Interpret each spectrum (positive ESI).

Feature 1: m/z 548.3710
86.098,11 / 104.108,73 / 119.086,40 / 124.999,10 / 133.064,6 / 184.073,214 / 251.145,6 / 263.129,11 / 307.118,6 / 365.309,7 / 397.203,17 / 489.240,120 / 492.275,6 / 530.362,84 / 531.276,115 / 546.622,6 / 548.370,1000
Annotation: Level 3: LPC 20:2 | C28H54NO7P | [M+H]+. The chain is known only by its carbons and double bonds. Retention 2.0 min.
Assigned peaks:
  m/z 548.370 C28H55NO7P+ (precursor)
  m/z 530.362 C28H53NO6P+
  m/z 263.129 C15H19O4+
  m/z 184.073 C5H15NO4P+
  m/z 124.999 C2H6O4P+
  m/z 119.086 C9H11+
  m/z 104.108 C5H14NO+

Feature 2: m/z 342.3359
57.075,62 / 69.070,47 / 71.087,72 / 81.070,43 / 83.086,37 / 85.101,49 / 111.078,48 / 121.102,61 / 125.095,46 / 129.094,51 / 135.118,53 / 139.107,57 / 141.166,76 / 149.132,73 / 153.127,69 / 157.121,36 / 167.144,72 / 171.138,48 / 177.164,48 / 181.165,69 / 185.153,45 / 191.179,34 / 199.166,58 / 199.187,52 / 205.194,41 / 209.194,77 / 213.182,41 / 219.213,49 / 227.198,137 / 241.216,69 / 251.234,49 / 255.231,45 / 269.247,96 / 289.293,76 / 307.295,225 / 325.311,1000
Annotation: The ion is C21H44NO2+. Retention 4.1 min.
Assigned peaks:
  m/z 325.311 C21H41O2+
  m/z 269.247 C17H33O2+
  m/z 255.231 C16H31O2+
  m/z 241.216 C15H29O2+
  m/z 185.153 C11H21O2+
  m/z 177.164 C13H21+
  m/z 171.138 C10H19O2+
  m/z 167.144 C11H19O+
  m/z 153.127 C10H17O+
  m/z 149.132 C11H17+
  m/z 135.118 C10H15+
  m/z 121.102 C9H13+
  m/z 85.101 C6H13+
  m/z 81.070 C6H9+
  m/z 69.070 C5H9+

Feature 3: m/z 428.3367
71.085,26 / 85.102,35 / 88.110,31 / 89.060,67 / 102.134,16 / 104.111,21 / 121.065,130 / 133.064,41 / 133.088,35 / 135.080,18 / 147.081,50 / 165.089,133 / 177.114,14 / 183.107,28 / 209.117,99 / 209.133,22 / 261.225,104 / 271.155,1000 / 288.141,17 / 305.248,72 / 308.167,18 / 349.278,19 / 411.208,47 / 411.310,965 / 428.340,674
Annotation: Ion C24H46NO5+, likely [M+NH4]+ of C24H42O5; structure open. Retention 1.8 min.
Assigned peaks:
  m/z 428.340 C24H46NO5+ (precursor)
  m/z 411.310 C24H43O5+
  m/z 271.155 C14H23O5+
  m/z 209.117 C12H17O3+
  m/z 147.081 C10H11O+
  m/z 133.064 C9H9O+
  m/z 121.065 C8H9O+

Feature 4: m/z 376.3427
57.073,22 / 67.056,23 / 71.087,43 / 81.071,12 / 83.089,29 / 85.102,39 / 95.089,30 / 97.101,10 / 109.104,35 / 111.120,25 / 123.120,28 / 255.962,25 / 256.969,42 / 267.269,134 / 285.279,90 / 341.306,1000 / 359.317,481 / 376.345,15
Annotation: Ion C21H46NO4+, likely [M+NH4]+ of C21H42O4; structure open. Class: Glycerolipids. Retention 3.6 min.
Assigned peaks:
  m/z 376.345 C21H46NO4+ (precursor)
  m/z 359.317 C21H43O4+
  m/z 341.306 C21H41O3+
  m/z 285.279 C18H37O2+
  m/z 267.269 C18H35O+

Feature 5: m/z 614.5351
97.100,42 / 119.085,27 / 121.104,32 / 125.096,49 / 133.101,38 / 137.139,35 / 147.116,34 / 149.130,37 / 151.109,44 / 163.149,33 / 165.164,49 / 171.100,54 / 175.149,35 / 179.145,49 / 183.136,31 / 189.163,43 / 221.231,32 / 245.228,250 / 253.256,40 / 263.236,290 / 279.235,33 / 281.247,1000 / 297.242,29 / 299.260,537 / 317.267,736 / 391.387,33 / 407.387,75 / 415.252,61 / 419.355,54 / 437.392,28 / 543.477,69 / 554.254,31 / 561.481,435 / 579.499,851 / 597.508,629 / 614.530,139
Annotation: The ion is C36H72NO6+. Retention 3.0 min.
Assigned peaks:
  m/z 614.530 C36H72NO6+ (precursor)
  m/z 597.508 C36H69O6+
  m/z 579.499 C36H67O5+
  m/z 543.477 C36H63O3+
  m/z 407.387 C27H51O2+
  m/z 317.267 C18H37O4+
  m/z 299.260 C18H35O3+
  m/z 281.247 C18H33O2+
  m/z 263.236 C18H31O+
  m/z 245.228 C18H29+
  m/z 189.163 C14H21+
  m/z 165.164 C12H21+
  m/z 125.096 C8H13O+
  m/z 97.100 C7H13+

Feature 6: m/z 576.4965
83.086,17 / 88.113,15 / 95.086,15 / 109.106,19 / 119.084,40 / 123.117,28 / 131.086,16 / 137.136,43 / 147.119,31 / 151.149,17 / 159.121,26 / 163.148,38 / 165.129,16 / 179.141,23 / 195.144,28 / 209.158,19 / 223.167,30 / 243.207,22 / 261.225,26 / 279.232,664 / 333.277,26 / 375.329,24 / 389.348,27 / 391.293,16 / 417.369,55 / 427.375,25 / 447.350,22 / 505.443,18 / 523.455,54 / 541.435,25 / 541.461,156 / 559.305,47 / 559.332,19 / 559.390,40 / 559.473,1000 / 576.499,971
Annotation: Ion C36H66NO4+, likely [M+NH4]+ of C36H62O4; structure open. Retention 3.9 min.
Assigned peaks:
  m/z 576.499 C36H66NO4+ (precursor)
  m/z 559.473 C36H63O4+
  m/z 541.461 C36H61O3+
  m/z 523.455 C36H59O2+
  m/z 279.232 C18H31O2+

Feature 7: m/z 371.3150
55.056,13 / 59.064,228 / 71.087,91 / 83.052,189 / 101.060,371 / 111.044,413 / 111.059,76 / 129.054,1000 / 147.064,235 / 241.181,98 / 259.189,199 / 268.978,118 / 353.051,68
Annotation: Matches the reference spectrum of Di(2-ethylhexyl) adipate. Formula C22H42O4, ion [M+H]+, structure CCCCC(CC)COC(=O)CCCCC(=O)OCC(CC)CCCC. (Lipids and lipid-like molecules / Fatty Acyls). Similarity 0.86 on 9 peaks. Retention 4.3 min.
Assigned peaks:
  m/z 259.189 C14H27O4+ (*OC(=O)CCCCC(=O)OCC(CC)CCCC)
  m/z 241.181 C14H25O3+ (*C(=O)CCCCC(=O)OCC(CC)CCCC)
  m/z 129.054 C6H9O3+
  m/z 111.044 C6H7O2+
  m/z 101.060 C5H9O2+
  m/z 71.087 C5H11+

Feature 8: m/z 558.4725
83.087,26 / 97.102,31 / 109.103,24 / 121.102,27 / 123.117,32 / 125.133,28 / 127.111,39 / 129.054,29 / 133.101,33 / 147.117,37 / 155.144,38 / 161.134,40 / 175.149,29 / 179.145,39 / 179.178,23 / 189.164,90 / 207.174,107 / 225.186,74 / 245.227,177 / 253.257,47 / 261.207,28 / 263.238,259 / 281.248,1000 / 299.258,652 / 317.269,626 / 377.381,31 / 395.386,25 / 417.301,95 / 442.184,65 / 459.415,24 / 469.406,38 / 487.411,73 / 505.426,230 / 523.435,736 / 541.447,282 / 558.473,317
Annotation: Tentative composition C32H64NO6+. Retention 1.9 min.
Assigned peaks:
  m/z 558.473 C32H64NO6+ (precursor)
  m/z 541.447 C32H61O6+
  m/z 523.435 C32H59O5+
  m/z 505.426 C32H57O4+
  m/z 487.411 C32H55O3+
  m/z 317.269 C18H37O4+
  m/z 299.258 C18H35O3+
  m/z 281.248 C18H33O2+
  m/z 263.238 C18H31O+
  m/z 245.227 C18H29+
  m/z 225.186 C14H25O2+
  m/z 207.174 C14H23O+
  m/z 189.164 C14H21+

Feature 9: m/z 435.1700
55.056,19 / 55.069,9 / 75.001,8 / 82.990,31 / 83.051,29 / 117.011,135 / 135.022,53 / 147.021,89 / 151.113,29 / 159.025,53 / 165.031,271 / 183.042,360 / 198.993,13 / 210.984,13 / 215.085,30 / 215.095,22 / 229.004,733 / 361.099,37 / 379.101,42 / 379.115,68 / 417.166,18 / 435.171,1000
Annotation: Ion C19H33O7P2+, likely [M+H]+ of C19H32O7P2; structure open. Class: Benzene and substituted derivatives. Retention 2.0 min.
Assigned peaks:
  m/z 435.171 C19H33O7P2+ (precursor)
  m/z 361.099 C15H23O6P2+
  m/z 215.085 C17H11+
  m/z 165.031 C5H10O4P+
  m/z 147.021 C5H8O3P+
  m/z 82.990 H4O3P+
Chance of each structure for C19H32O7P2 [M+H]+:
  0.20 CC(C)(C)c1ccc(OP2OCC(CO)(COP(O)O)CO2)c(C(C)(C)C)c1 (in silico)
  0.80 something else

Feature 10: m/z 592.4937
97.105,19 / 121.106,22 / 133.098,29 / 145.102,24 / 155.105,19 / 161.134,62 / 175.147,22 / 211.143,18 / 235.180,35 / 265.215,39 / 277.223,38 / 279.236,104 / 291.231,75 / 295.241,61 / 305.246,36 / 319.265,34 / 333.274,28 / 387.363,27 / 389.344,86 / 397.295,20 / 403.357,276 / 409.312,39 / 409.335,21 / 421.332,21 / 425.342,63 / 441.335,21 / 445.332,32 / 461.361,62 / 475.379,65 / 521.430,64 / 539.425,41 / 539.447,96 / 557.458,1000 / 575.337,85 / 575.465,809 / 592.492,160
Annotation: Ion C36H66NO5+, likely [M+NH4]+ of C36H62O5; structure open. Retention 2.6 min.
Assigned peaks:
  m/z 592.492 C36H66NO5+ (precursor)
  m/z 575.465 C36H63O5+
  m/z 557.458 C36H61O4+
  m/z 539.447 C36H59O3+
  m/z 475.379 C30H51O4+
  m/z 461.361 C29H49O4+
  m/z 403.357 C27H47O2+
  m/z 389.344 C26H45O2+
  m/z 295.241 C22H31+
  m/z 291.231 C19H31O2+
  m/z 161.134 C12H17+

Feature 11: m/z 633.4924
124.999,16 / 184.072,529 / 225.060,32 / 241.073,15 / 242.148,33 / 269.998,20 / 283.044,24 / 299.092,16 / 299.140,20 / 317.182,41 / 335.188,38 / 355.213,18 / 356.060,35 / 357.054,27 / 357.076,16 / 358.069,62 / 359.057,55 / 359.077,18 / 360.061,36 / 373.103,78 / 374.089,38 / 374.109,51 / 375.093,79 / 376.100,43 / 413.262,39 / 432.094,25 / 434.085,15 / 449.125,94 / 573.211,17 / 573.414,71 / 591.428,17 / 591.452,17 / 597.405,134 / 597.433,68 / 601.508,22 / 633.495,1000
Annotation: Lipid: SM 29:1;O2 (C34H69N2O6P, [M+H]+). Retention 4.0 min.
Assigned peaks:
  m/z 633.495 C34H70N2O6P+ (precursor)
  m/z 317.182 C11H30N2O6P+
  m/z 184.072 C5H15NO4P+

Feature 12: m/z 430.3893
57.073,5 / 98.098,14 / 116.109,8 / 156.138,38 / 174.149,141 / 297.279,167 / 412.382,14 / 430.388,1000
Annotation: Ion C25H52NO4+, likely [M+H]+ of C25H51NO4; structure open. Retention 4.3 min.
Assigned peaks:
  m/z 430.388 C25H52NO4+ (precursor)
  m/z 412.382 C25H50NO3+
  m/z 297.279 C19H37O2+
  m/z 174.149 C9H20NO2+
  m/z 156.138 C9H18NO+
Chance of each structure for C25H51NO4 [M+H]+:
  0.17 CCCCCCCCCCCCCCCC(=O)OC(C)CN(CC(C)O)CC(C)O (in silico)
  0.83 something else

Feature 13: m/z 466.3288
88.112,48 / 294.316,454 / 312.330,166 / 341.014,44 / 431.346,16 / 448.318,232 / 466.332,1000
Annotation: Ion C23H49NO6P+, likely [M+H]+ of C23H48NO6P; structure open. Class: Glycerophospholipids. Retention 3.0 min.
Assigned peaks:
  m/z 466.332 C23H49NO6P+ (precursor)
  m/z 448.318 C23H47NO5P+
  m/z 294.316 C20H40N+
  m/z 88.112 C5H14N+

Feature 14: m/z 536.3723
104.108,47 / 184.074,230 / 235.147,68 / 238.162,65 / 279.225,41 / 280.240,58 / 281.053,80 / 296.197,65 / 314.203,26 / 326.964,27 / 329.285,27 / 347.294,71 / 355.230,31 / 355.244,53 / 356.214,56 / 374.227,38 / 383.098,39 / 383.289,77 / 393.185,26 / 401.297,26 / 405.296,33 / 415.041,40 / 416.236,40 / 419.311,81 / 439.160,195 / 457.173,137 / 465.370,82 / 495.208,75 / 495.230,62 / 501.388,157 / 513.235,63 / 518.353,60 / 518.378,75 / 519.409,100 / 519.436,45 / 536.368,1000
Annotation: Fragments are those of a lysophosphatidylcholine. Mass fits LPC 19:1, C27H54NO7P, as [M+H]+. The chain is known only by its carbons and double bonds. Retention 2.2 min.
Assigned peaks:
  m/z 536.368 C27H55NO7P+ (precursor)
  m/z 465.370 C25H54O5P+
  m/z 296.197 C13H31NO4P+
  m/z 184.074 C5H15NO4P+

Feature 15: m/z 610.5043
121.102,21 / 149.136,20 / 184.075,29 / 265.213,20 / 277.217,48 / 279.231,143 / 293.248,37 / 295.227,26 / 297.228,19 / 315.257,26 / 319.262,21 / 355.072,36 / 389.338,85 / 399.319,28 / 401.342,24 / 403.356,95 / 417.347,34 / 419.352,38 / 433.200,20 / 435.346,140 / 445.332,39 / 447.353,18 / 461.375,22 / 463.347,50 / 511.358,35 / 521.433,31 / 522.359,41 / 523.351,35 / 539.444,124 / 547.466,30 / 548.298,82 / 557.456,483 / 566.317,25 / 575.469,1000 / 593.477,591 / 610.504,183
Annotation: Ion C36H68NO6+, likely [M+NH4]+ of C36H64O6; structure open. Retention 1.9 min.
Assigned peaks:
  m/z 610.504 C36H68NO6+ (precursor)
  m/z 593.477 C36H65O6+
  m/z 575.469 C36H63O5+
  m/z 557.456 C36H61O4+
  m/z 539.444 C36H59O3+
  m/z 435.346 C27H47O4+
  m/z 403.356 C27H47O2+
  m/z 279.231 C18H31O2+
  m/z 277.217 C18H29O2+

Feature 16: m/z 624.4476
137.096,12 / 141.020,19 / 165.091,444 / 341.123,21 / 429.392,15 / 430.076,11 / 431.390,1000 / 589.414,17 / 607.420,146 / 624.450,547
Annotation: Ion C35H62NO8+, likely [M+NH4]+ of C35H58O8; structure open. Retention 3.2 min.
Assigned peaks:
  m/z 624.450 C35H62NO8+ (precursor)
  m/z 607.420 C35H59O8+
  m/z 431.390 C29H51O2+
  m/z 165.091 C10H13O2+
Chance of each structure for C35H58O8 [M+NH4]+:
  0.23 Cc1c(C)c2c(c(C)c1OC1OC(C(=O)O)C(O)C(O)C1O)CCC(C)(CCCC(C)CCCC(C)CCCC(C)C)O2 (in silico)
  0.77 something else

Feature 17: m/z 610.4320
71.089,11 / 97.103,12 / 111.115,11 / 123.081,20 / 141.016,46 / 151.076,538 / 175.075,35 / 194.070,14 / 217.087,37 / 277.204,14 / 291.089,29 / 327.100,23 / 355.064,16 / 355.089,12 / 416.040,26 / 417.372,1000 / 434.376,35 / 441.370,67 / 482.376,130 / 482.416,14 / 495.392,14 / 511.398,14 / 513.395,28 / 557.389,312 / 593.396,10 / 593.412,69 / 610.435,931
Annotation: The ion is C34H60NO8+. Class: Prenol lipids. Retention 3.0 min.
Assigned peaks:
  m/z 610.435 C34H60NO8+ (precursor)
  m/z 557.389 C30H55NO8+•
  m/z 482.376 C32H50O3+•
  m/z 441.370 C30H49O2+
  m/z 417.372 C28H49O2+
  m/z 151.076 C9H11O2+

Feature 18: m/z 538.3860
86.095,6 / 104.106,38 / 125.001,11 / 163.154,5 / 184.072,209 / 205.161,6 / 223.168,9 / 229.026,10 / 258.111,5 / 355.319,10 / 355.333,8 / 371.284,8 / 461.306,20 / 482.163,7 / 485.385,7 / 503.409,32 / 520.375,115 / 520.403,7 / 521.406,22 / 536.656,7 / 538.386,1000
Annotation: Fragments are those of a lysophosphatidylcholine. Mass fits LPC 19:0, C27H56NO7P, as [M+H]+. The spectrum gives chain length, not branching or attachment site. Retention 2.9 min.
Assigned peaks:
  m/z 538.386 C27H57NO7P+ (precursor)
  m/z 520.375 C27H55NO6P+
  m/z 461.306 C24H46O6P+
  m/z 355.319 C22H43O3+
  m/z 223.168 C14H23O2+
  m/z 184.072 C5H15NO4P+
  m/z 125.001 C2H6O4P+
  m/z 104.106 C5H14NO+

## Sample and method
Source: Homo sapiens
Sample: material: plasma; clinical group: control
Dataset: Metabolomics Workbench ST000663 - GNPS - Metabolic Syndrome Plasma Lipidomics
Keywords: Metabolomics Workbench, ST000663, MS analysis
